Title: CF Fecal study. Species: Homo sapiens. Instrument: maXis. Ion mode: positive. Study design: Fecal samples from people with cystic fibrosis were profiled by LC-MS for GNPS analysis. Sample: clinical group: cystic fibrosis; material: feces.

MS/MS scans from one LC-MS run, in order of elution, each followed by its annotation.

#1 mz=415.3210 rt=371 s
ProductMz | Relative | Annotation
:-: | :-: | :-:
397.3110 | 999 | C27H41O2+ loss of H2O
415.3202 | 324 | C27H43O3+ (precursor)
398.3129 | 211 | 
213.1650 | 131 | C16H21+
133.0994 | 109 | 
227.1781 | 95 | C17H23+ loss of C10H20O3
145.1012 | 88 | C11H13+
255.2077 | 87 | 
254.2026 | 86 | 
159.1179 | 78 | 
171.1172 | 74 | C13H15+
413.2675 | 69 | 
303.2257 | 65 | 
105.0691 | 64 | C8H9+
131.0834 | 63 | 
399.3175 | 63 | 
253.1925 | 62 | 
396.3061 | 60 | 
199.1458 | 57 | 
121.1025 | 55 | 
123.1156 | 54 | C9H15+
241.1942 | 52 | C18H25+ loss of C9H18O3
161.1333 | 52 | C12H17+
379.3022 | 49 | 
173.1302 | 48 | 
135.1148 | 47 | 
119.0864 | 46 | C9H11+
109.1001 | 45 | C8H13+
147.1176 | 44 | C11H15+
148.1220 | 44 | 
239.1834 | 43 | 
185.1337 | 40 | 
289.2131 | 40 | 
187.1482 | 39 | 
288.1992 | 38 | 
395.2938 | 36 | 
Result: Composition C27H43O3+; not identified further. This ion alone may not settle the call. Estimated probability 0.93.

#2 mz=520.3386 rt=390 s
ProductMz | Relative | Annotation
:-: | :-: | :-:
520.3392 | 999 | C26H51NO7P+ (precursor)
184.0731 | 685 | C5H15NO4P+
104.1065 | 202 | C5H14NO+
502.3254 | 116 | C26H49NO6P+ loss of H2O
124.9997 | 71 | C2H6O4P+
337.2774 | 61 | 
186.0761 | 58 | 
185.0756 | 54 | 
503.3361 | 35 | 
163.0160 | 30 | C5H8O4P+
149.1316 | 29 | C11H17+
123.1186 | 28 | 
258.1115 | 26 | 
155.1012 | 19 | 
Result: Lipid: LPC 18:2 (C26H50NO7P, [M+H]+).

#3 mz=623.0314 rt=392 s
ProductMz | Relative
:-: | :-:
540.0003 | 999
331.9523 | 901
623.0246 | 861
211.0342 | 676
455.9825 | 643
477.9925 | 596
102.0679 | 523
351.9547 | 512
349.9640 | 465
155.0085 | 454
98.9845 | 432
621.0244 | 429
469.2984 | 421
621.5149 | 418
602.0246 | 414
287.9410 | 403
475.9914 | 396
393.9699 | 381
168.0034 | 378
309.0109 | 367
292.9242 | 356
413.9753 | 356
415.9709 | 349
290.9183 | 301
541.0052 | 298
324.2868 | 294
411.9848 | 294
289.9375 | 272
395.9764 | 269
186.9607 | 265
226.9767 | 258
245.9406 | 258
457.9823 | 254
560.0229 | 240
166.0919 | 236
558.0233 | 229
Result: Unassigned.

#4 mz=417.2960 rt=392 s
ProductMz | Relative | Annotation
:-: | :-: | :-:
312.2522 | 999 | C18H34NO3+ loss of C3H7NO3
399.2842 | 585 | C21H39N2O5+ loss of H2O
145.0610 | 330 | C5H9N2O3+
106.0489 | 238 | C3H8NO3+
237.2236 | 205 | 
313.2559 | 195 | 
266.2484 | 180 | C17H32NO+ loss of C4H9NO5
116.0348 | 168 | C4H6NO3+
400.2842 | 167 | 
163.0727 | 141 | 
284.2568 | 138 | C17H34NO2+ loss of C4H7NO4
381.2724 | 85 | C21H37N2O4+ loss of 2 H2O
267.2500 | 72 | 
314.2583 | 65 | 
294.2425 | 64 | C18H32NO2+ loss of C3H9NO4
285.2660 | 60 | 
417.2981 | 60 | C21H41N2O6+ (precursor)
135.1153 | 51 | 
415.3503 | 49 | 
187.0694 | 48 | 
255.2322 | 45 | C16H31O2+ loss of C5H10N2O4
118.0822 | 44 | 
163.1505 | 43 | 
219.2086 | 42 | 
401.2993 | 42 | 
146.0616 | 40 | 
238.2193 | 39 | 
150.1336 | 39 | 
147.1151 | 37 | 
382.2754 | 35 | 
149.0248 | 30 | 
143.0443 | 29 | 
105.0696 | 27 | 
Result: Likely formula C21H40N2O6 ([M+H]+, ion C21H41N2O6+). Likely class: Carboxylic acids and derivatives. Estimated probability 0.98.
Chance of each structure for C21H40N2O6 [M+H]+: CCCCCCCCCCCCCC(O)CC(=O)NCC(=O)NC(CO)C(=O)O (in silico) 20%; CC(C)CCCCCCCCCCC(O)CC(=O)NCC(=O)NC(CO)C(=O)O (in silico) 4%; something else 76%

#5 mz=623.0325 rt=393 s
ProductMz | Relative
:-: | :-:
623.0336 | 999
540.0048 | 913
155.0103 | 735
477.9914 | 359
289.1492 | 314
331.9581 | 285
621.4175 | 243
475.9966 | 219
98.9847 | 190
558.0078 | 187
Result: No annotation.

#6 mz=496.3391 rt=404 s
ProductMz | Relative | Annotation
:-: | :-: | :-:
184.0735 | 999 | C5H15NO4P+
496.3403 | 269 | C24H51NO7P+ (precursor)
185.0766 | 91 | 
322.2908 | 50 | 
313.2792 | 42 | 
478.3292 | 37 | 
186.0763 | 33 | 
494.5692 | 28 | 
494.4294 | 26 | 
124.9996 | 25 | 
314.2798 | 25 | 
494.2839 | 25 | 
184.0285 | 22 | 
155.0147 | 21 | 
Result: Composition C24H51NO7P+; not identified further. Likely class: Glycerophospholipids. Estimated probability 0.99.

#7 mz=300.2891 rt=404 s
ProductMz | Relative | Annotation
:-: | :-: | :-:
300.2912 | 999 | C18H38NO2+ (precursor)
282.2773 | 193 | C18H36NO+ loss of H2O
284.2923 | 99 | 
270.2786 | 96 | C17H36NO+ loss of CH2O
196.1809 | 95 | 
212.2371 | 85 | C14H30N+ loss of C4H8O2
254.2891 | 74 | 
257.2447 | 73 | 
Result: Likely formula C18H37NO2 ([M+H]+, ion C18H38NO2+). Estimated probability 0.87.

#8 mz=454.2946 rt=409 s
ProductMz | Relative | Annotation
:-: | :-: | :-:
313.2744 | 999 | C19H37O3+ loss of C2H8NO4P
454.2929 | 307 | C21H45NO7P+ (precursor)
314.2768 | 214 | 
436.2820 | 169 | C21H43NO6P+ loss of H2O
282.2791 | 142 | C18H36NO+ loss of C3H9O6P
393.2403 | 101 | C19H38O6P+ loss of C2H7NO
216.0630 | 55 | C5H15NO6P+
437.2839 | 52 | 
315.2792 | 36 | 
198.0513 | 34 | 
155.0097 | 33 | 
283.2821 | 26 | 
438.2856 | 21 | 
394.2415 | 18 | 
98.9844 | 17 | 
142.0261 | 14 | 
109.1018 | 13 | 
107.0849 | 12 | 
123.1176 | 11 | 
135.1178 | 11 | 
173.0207 | 11 | 
95.0841 | 10 | 
239.2378 | 10 | 
257.2474 | 10 | 
439.3660 | 10 | 
Result: [M+H]+ of LPE 16:0, C21H44NO7P (rule-based lipid annotation).
